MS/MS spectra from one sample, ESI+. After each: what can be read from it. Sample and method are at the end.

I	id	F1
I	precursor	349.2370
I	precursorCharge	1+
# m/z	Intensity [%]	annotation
55.055	4	C4H7+
57.034	9	C3H5O+
66.949	4
67.055	17	C5H7+
69.071	9	C5H9+
79.055	25	C6H7+
81.071	31	C6H9+
91.055	21	C7H7+
93.070	30	C7H9+
95.086	25	C7H11+
97.065	4
97.088	4
105.070	32	C8H9+
107.086	20	C8H11+
109.065	10
119.086	22	C9H11+
121.101	8
131.086	18	C10H11+
133.101	17
145.102	31	C11H13+
147.117	9	C11H15+
149.096	5
159.117	25	C12H15+
173.133	9	C13H17+
239.178	5
257.190	23	C18H25O+
275.200	22
349.237	100	precursor
Assignment: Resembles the [M+H]+ spectrum of MG 18:3 (m/z 353.2686); the precursor differs by -H4. So [M+H]+ of C21H32O4. Probably four fewer hydrogens (two more double bonds or rings); the site is not known. Treat the relationship as a lead only. It comes off at 247 s.

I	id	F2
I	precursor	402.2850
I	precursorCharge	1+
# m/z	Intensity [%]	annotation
55.055	24	C4H7+
67.055	92	C5H7+
69.071	31	C5H9+
79.055	87	C6H7+
81.071	91	C6H9+
91.055	67	C7H7+
93.070	100	C7H9+
95.086	54	C7H11+
105.071	73	C8H9+
107.086	53	C8H11+
109.102	41	C8H13+
117.070	18	C9H9+
119.086	65	C9H11+
121.102	53
131.086	43	C10H11+
133.101	64
135.117	32	C10H15+
145.101	21	C11H13+
147.117	52	C11H15+
149.133	22	C11H17+
159.117	46	C12H15+
161.133	18	C12H17+
171.117	19	C13H15+
229.144	17	C12H21O4+
241.195	24	C18H25+
259.206	74	C18H27O+
269.174	24
351.253	60
Assignment: C21H40NO6+; most likely C21H36O6 as [M+NH4]+. No structure assigned. Confidence 0.98. It comes off at 248 s.

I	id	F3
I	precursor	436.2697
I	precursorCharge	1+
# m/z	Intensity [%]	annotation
69.965	1
86.083	1
136.052	3
137.060	2	C8H9O2+ (*c1ccc(OC)c(OC)c1)
147.080	7	C10H11O+
149.061	2
151.076	100	C9H11O2+ (*Cc1ccc(OC)c(OC)c1)
163.075	3	C10H11O2+
165.091	7	C10H13O2+
167.067	1
177.091	13	C11H13O2+
179.106	2
189.091	2
191.107	2	C12H15O2+
280.906	1
300.257	2
318.177	2
340.167	25	C21H24O4+•
355.191	44	C22H27O4+
377.818	2
377.862	5
377.903	3
Assignment: Neutral formula C24H34O6 ([M+NH4]+); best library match 4-[(2R,3R)-3-[(3,4-dimethoxyphenyl)methyl]-4-methoxy-2-(methoxymethyl)butyl]-1,2-dimethoxybenzene, SMILES COCC(Cc1ccc(OC)c(OC)c1)C(COC)Cc1ccc(OC)c(OC)c1. Stereochemistry is not determined. It comes off at 250 s.

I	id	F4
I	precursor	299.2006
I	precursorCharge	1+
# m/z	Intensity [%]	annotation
95.086	5	C7H11+
105.070	5	C8H9+
107.086	5	C8H11+
109.102	6	C8H13+
119.086	6	C9H11+
121.101	6
123.117	5	C9H15+
133.102	9
145.101	8	C11H13+
147.081	15	C10H11O+
161.096	6	C11H13O+
161.132	9
163.112	7	C11H15O+
173.096	6	C12H13O+
175.112	5	C12H15O+
183.117	5	C14H15+
187.112	7	C13H15O+
189.128	6	C13H17O+
201.127	10	C14H17O+
215.143	16	C15H19O+
229.159	5	C16H21O+
239.142	6
243.139	5	C16H19O2+
257.154	7	C17H21O2+
257.190	18	C18H25O+
271.206	14	C19H27O+
281.190	13	C20H25O+
299.201	100	precursor
Assignment: Composition C20H27O2+; not identified further. Confidence 1.00. It comes off at 261 s.

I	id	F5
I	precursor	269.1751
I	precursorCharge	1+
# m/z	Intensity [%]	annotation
55.055	15	C4H7+
57.035	34	C3H5O+
57.071	4
67.055	71	C5H7+
69.071	31	C5H9+
79.055	39	C6H7+
81.071	100	C6H9+
83.050	20	C5H7O+
83.087	22	C6H11+
91.055	21	C7H7+
93.071	67	C7H9+
95.050	4	C6H7O+
95.087	25	C7H11+
97.066	20	C6H9O+
105.071	5	C8H9+
107.086	30	C8H11+
111.081	10	C7H11O+
117.070	13	C9H9+
121.101	20
123.118	4
131.086	14	C10H11+
133.101	17
135.117	12	C10H15+
149.133	39	C11H17+
159.118	27	C12H15+
177.128	14	C12H17O+
195.139	13	C12H19O2+
269.174	84	precursor
Assignment: Composition C15H25O4+; not identified further. Confidence 1.00. It comes off at 264 s.

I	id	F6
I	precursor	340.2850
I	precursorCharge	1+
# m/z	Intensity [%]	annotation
55.055	5	C4H7+
57.071	5	C4H9+
62.061	100	C2H8NO+
67.055	11	C5H7+
69.071	16	C5H9+
71.086	4	C5H11+
79.055	4	C6H7+
81.071	13	C6H9+
83.050	4	C5H7O+
83.086	4	C6H11+
93.071	5	C7H9+
95.086	13	C7H11+
107.086	3
109.101	5	C8H13+
134.097	3
135.117	4	C10H15+
153.128	5	C10H17O+
184.134	12	C10H18NO2+
196.134	3
198.149	83	C11H20NO2+
261.222	4	C18H29O+
322.274	50	C20H36NO2+
323.261	3
340.285	70	precursor
Assignment: C20H38NO3+; most likely C20H37NO3 as [M+H]+. No structure assigned. Confidence 0.93. It comes off at 268 s.

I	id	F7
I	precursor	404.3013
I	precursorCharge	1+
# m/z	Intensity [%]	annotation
55.055	18	C4H7+
67.055	100	C5H7+
69.071	25	C5H9+
79.055	41	C6H7+
81.071	66	C6H9+
83.086	19	C6H11+
91.055	24	C7H7+
93.071	59	C7H9+
95.050	16	C6H7O+
95.086	60	C7H11+
105.071	14	C8H9+
107.086	35	C8H11+
109.102	47	C8H13+
119.086	24	C9H11+
121.102	28
131.086	18	C10H11+
133.102	11
135.117	18	C10H15+
145.102	18	C11H13+
149.133	25	C11H17+
159.117	19	C12H15+
163.148	22	C12H19+
173.117	18	C9H17O3+
198.149	11	C11H20NO2+
229.144	71	C12H21O4+
243.211	37	C18H27+
261.222	66	C18H29O+
353.269	42
Assignment: C21H42NO6+; most likely C21H38O6 as [M+NH4]+. No structure assigned. Confidence 0.98. It comes off at 268 s.

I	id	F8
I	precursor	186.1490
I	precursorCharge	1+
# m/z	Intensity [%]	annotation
55.055	9	C4H7+
57.071	1
59.050	2
67.055	49	C5H7+
68.969	1
69.071	2
71.050	14	C4H7O+
73.066	1
81.071	100	C6H9+
83.086	3
84.961	1
85.066	19	C5H9O+
91.055	9	C7H7+
93.071	2
95.086	2
97.102	3
105.070	2
107.086	6	C8H11+
109.102	7	C8H13+
114.957	2
116.972	1
123.117	25	C9H15+
133.101	20
151.112	14	C10H15O+
169.123	9	C10H17O2+
186.149	5	precursor
Assignment: Composition C10H20NO2+; not identified further. Confidence 1.00. It comes off at 274 s.

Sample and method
Source: Marsdenia verrucosa
Acquired on: Q Exactive
Preparation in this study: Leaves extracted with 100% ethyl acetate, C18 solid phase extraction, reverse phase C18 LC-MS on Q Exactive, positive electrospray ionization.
Sample: extract: ethyl acetate (100%); material: leaves; method: Q Exactive, reverse phase C18, ESI positive
Study: sdiv ecometabolomics toydataset
